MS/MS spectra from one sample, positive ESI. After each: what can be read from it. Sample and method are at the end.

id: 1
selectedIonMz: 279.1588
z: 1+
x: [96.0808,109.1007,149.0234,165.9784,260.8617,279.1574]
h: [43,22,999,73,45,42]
ann: [null,null,"C8H5O3+ (C8H18O lost)",null,null,"C16H23O4+ (precursor)"]
ID: Ion C16H23O4+, likely [M+H]+ of C16H22O4; structure open. Class: Benzene and substituted derivatives. (p = 0.95). tR 223 s.
Candidates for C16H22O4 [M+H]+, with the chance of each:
- Dibutyl phthalate, CCCCOC(=O)c1ccccc1C(=O)OCCCC 46%
- Diisobutyl phthalate, CC(C)COC(=O)c1ccccc1C(=O)OCC(C)C 6%
- Octyl hydrogen phthalate, CCCCCCCCOC(=O)c1ccccc1C(=O)O 4%
- none of these 44%

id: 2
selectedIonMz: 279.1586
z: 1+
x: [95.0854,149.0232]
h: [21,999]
ann: [null,"C8H5O3+ (C8H18O lost)"]
ID: Ion C16H23O4+, likely [M+H]+ of C16H22O4; structure open. (p = 0.96). tR 304 s.
Candidates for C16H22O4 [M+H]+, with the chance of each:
- Dibutyl phthalate, CCCCOC(=O)c1ccccc1C(=O)OCCCC 30%
- Diisobutyl phthalate, CC(C)COC(=O)c1ccccc1C(=O)OCC(C)C 6%
- Octyl hydrogen phthalate, CCCCCCCCOC(=O)c1ccccc1C(=O)O 4%
- none of these 60%

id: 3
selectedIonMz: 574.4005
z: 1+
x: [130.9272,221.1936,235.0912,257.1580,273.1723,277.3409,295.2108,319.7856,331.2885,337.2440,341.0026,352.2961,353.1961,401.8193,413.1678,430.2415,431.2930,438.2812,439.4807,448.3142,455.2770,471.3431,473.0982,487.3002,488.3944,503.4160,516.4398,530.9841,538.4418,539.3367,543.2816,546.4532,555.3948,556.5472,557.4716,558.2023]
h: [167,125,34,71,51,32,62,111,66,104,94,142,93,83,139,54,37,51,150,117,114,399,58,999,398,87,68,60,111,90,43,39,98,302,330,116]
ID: Not annotated. tR 333 s.

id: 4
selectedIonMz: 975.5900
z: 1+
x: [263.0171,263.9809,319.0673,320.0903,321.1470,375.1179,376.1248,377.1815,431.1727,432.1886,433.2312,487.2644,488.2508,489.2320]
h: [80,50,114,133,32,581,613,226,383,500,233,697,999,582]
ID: Unknown. tR 358 s.

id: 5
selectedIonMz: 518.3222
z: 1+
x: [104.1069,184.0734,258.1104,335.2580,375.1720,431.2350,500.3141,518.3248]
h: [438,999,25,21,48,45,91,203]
ann: ["C5H14NO+","C5H15NO4P+",null,null,null,null,"C26H47NO6P+ (H2O lost)","C26H49NO7P+ (precursor)"]
ID: lysophosphatidylcholine; LPC 18:3; C26H48NO7P; [M+H]+. Double-bond position and branching are not determined. tR 367 s.

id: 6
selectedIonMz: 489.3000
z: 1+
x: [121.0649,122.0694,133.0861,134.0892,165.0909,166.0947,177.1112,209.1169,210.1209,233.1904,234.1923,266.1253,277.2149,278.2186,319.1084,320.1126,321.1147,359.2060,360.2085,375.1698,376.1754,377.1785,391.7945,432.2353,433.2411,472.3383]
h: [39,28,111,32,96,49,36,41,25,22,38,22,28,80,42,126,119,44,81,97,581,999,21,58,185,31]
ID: No confident match or formula. tR 367 s.

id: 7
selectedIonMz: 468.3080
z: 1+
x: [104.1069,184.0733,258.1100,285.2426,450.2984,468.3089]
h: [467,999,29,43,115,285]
ann: ["C5H14NO+","C5H15NO4P+",null,"C17H33O3+ (C5H14NO4P lost)","C22H45NO6P+ (H2O lost)","C22H47NO7P+ (precursor)"]
ID: Fragments are those of a lysophosphatidylcholine. Mass fits LPC 14:0, C22H46NO7P, as [M+H]+. tR 372 s.

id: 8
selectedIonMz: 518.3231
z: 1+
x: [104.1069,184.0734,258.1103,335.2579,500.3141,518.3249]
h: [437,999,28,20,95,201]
ann: ["C5H14NO+","C5H15NO4P+",null,null,"C26H47NO6P+ (H2O lost)","C26H49NO7P+ (precursor)"]
ID: Lipid: LPC 18:3 (C26H48NO7P, [M+H]+). Double-bond position and branching are not determined. tR 376 s.

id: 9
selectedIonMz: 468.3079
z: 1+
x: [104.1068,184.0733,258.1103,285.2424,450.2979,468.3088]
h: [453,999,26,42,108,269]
ann: ["C5H14NO+","C5H15NO4P+",null,"C17H33O3+ (C5H14NO4P lost)","C22H45NO6P+ (H2O lost)","C22H47NO7P+ (precursor)"]
ID: Lipid: LPC 14:0 (C22H46NO7P, [M+H]+). The spectrum gives chain length, not branching or attachment site. tR 382 s.

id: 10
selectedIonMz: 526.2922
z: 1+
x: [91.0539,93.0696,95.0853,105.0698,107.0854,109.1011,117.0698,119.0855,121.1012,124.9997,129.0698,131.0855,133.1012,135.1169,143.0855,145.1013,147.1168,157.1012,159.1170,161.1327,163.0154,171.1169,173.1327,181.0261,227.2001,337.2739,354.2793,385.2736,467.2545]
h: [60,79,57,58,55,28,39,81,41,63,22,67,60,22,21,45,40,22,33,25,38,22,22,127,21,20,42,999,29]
ann: ["C7H7+","C7H9+","C7H11+","C8H9+","C8H11+",null,null,"C9H11+","C9H13+",null,null,"C10H11+","C10H13+",null,null,"C11H13+",null,null,null,null,null,null,null,"C5H10O5P+",null,null,"C24H36NO+ (C3H9O6P lost)","C25H37O3+ (C2H8NO4P lost)",null]
ID: Fragments are those of a lysophosphatidylethanolamine. Mass fits LPE 22:6, C27H44NO7P, as [M+H]+. Double-bond position and branching are not determined. tR 393 s.

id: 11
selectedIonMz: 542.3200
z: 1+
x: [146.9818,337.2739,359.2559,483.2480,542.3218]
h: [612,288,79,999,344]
ann: ["C2H5NaO4P+","C21H37O3+","C21H36NaO3+ (C5H14NO4P lost)","C23H41NaO7P+ (C3H9N lost)","C26H50NNaO7P+ (precursor)"]
ID: Ion C26H50NNaO7P+, likely [M+Na]+ of C26H50NO7P; structure open. Class: Glycerophospholipids. (p = 0.96). tR 396 s.

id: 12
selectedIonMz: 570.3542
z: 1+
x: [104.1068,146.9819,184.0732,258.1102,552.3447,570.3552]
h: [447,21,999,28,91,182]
ann: ["C5H14NO+",null,"C5H15NO4P+",null,"C30H51NO6P+ (H2O lost)","C30H53NO7P+ (precursor)"]
ID: [M+H]+ of LPC 22:5, C30H52NO7P. (p = 0.91). tR 417 s.

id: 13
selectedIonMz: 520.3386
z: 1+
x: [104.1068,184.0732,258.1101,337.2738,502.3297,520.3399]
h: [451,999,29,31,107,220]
ann: ["C5H14NO+","C5H15NO4P+",null,null,"C26H49NO6P+ (H2O lost)","C26H51NO7P+ (precursor)"]
ID: LPC 18:2, C26H50NO7P, [M+H]+; lysophosphatidylcholine by its class-specific fragments. tR 419 s.

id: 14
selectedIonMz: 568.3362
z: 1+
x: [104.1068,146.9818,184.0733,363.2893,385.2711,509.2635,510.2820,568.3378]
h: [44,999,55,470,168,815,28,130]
ann: ["C5H14NO+","C2H5NaO4P+",null,"C23H39O3+",null,"C25H43NaO7P+ (C3H9N lost)",null,"C28H52NNaO7P+ (precursor)"]
ID: [M+Na]+ of LPC 20:3, C28H52NO7P. (p = 0.94). tR 421 s.

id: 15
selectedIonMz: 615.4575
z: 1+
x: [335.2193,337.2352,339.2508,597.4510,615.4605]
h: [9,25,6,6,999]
ann: ["C18H32NaO4+","C18H34NaO4+","C18H36NaO4+",null,"C36H64NaO6+ (precursor)"]
ID: The ion is C36H64NaO6+. (p = 0.95). tR 424 s.

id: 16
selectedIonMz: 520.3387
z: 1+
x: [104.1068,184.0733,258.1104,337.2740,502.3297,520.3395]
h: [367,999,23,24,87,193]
ann: ["C5H14NO+","C5H15NO4P+",null,null,"C26H49NO6P+ (H2O lost)","C26H51NO7P+ (precursor)"]
ID: LPC 18:2, C26H50NO7P, [M+H]+; lysophosphatidylcholine by its class-specific fragments. The chain is known only by its carbons and double bonds. tR 428 s.

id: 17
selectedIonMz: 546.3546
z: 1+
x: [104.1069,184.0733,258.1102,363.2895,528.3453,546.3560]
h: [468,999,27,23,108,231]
ann: ["C5H14NO+","C5H15NO4P+",null,null,"C28H51NO6P+ (H2O lost)","C28H53NO7P+ (precursor)"]
ID: Level 3: LPC 20:3 | C28H52NO7P | [M+H]+. tR 437 s.

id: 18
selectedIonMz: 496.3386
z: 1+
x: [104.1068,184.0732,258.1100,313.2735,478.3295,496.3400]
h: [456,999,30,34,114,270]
ann: ["C5H14NO+","C5H15NO4P+",null,null,"C24H49NO6P+ (H2O lost)","C24H51NO7P+ (precursor)"]
ID: LPC 16:0, C24H50NO7P, [M+H]+; lysophosphatidylcholine by its class-specific fragments. Branching and the place of the chain on the backbone are not determined. tR 460 s.

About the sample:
Species: Homo sapiens
Instrument: LTQ Velos ETD
Method: LC-MS/MS lipidomics positive mode
Material: blood plasma
Clinical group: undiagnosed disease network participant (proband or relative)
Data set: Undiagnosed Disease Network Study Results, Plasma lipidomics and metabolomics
